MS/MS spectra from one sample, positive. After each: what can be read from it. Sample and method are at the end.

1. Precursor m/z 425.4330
strong (>30%): 93.0697 [C7H9+] 95.0854 [C7H11+] 97.0646 [C6H9O+] 97.1010 [C7H13+] 103.0752 [C5H11O2+] 107.0853 [C8H11+] 109.1010 [C8H13+] 117.0908 [C6H13O2+] 121.1009 [C9H13+] 125.0958 [C8H13O+] 135.1165 [C10H15+] 139.1113 [C9H15O+] 149.1322 [C11H17+]
medium (5-30%): 111.0802 [C7H11O+]
Call: The ion is C28H57O2+. Confidence 0.98. RT = 63.7 min

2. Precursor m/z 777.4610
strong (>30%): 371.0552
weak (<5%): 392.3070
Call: No confident match or formula. RT = 64.5 min

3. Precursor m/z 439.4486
strong (>30%): 95.0853 [C7H11+] 97.0646 [C6H9O+] 97.1010 [C7H13+] 103.0751 [C5H11O2+] 107.0853 [C8H11+] 109.1010 [C8H13+] 117.0907 [C6H13O2+] 121.1009 [C9H13+] 125.0957 [C8H13O+] 135.1164 [C10H15+] 139.1113 [C9H15O+] 149.1320 [C11H17+] 153.1270 [C10H17O+] 163.1476 [C12H19+]
Call: Ion C29H59O2+, likely [M+H]+ of C29H58O2; structure open. Class: Fatty Acyls. Confidence 0.95. RT = 64.8 min.
Structure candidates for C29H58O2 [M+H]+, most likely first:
- Methyl octacosanoate, CCCCCCCCCCCCCCCCCCCCCCCCCCCC(=O)OC, p=0.24
- ethyl heptacosanoate, CCCCCCCCCCCCCCCCCCCCCCCCCCC(=O)OCC, p=0.04
- pentyl tetracosanoate, CCCCCCCCCCCCCCCCCCCCCCCC(=O)OCCCCC, p=0.04
- other, p=0.68

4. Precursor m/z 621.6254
strong (>30%): 310.3098 [C20H40NO+] 327.3363 [C20H43N2O+] 338.3407 [C22H44NO+]
medium (5-30%): 95.0854 [C7H11+] 281.2944 [C18H37N2+] 282.2785 [C18H36NO+] 299.3051 [C18H39N2O+] 309.3256 [C20H41N2+] 337.3568 [C22H45N2+] 355.3674 [C22H47N2O+] 366.3720 [C24H48NO+] 383.3982 [C24H51N2O+]
weak (<5%): 97.1010 [C7H13+] 365.3882 [C24H49N2+]
Call: Ion C40H81N2O2+, likely [M+H]+ of C40H80N2O2; structure open. Confidence 0.98. RT = 64.9 min.
Structure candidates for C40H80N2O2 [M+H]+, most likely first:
- CCCCCCCCCCCCCCCCCCCC(=O)NCCNC(=O)CCCCCCCCCCCCCCCCC (in silico), p=0.21
- other, p=0.79

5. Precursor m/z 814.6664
strong (>30%): 184.0729 [C5H15NO4P+] 197.0803 [C10H13O4+]
medium (5-30%): 95.0853 [C7H11+] 109.1009 [C8H13+] 120.9657 164.0079 207.9978 651.5322 [C36H76O7P+ (loss of C11H17N)] 673.5144 [C38H74O7P+ (loss of C9H19N)] 756.3573
weak (<5%): 121.1010 [C9H13+] 123.1165 [C9H15+] 149.1321 [C11H17+]
Call: Precursor ion composition C47H93NO7P+; no structure assigned. RT = 65.7 min

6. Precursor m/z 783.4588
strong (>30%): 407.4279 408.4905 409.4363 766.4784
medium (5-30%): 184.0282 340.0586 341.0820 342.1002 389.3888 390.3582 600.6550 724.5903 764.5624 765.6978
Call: Unknown. RT = 65.9 min

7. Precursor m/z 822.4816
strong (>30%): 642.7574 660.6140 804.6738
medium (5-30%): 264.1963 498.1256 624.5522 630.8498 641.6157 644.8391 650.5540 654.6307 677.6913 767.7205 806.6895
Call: Unassigned. RT = 65.9 min

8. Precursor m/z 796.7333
strong (>30%): 95.0853 [C7H11+] 264.2679 [C18H34N+] 523.4701 [C33H63O4+] 537.4865 [C34H65O4+] 551.5021 [C35H67O4+]
medium (5-30%): 97.1010 [C7H13+] 109.1009 [C8H13+] 123.1165 [C9H15+] 184.0729 [C9H12O4+•] 211.2051 [C14H27O+] 239.2365 [C16H31O+] 252.2682 [C17H34N+] 265.2704 509.4521
Call: The ion is C49H98NO6+. Class: Glycerolipids. Confidence 0.91. RT = 70.4 min

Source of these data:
Sample origin: Mus musculus
Mass spectrometer: LTQ Orbitrap Velos
Strain: C57BL/6J
Method: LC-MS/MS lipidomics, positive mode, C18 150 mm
Time: 4 days
Material: brain cortex
Treatment: mock (PBS)
Extract: MPLEx chloroform/methanol, lipid phase
Data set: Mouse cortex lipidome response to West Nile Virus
Tags: omics, lipidomics, WNV
Accession: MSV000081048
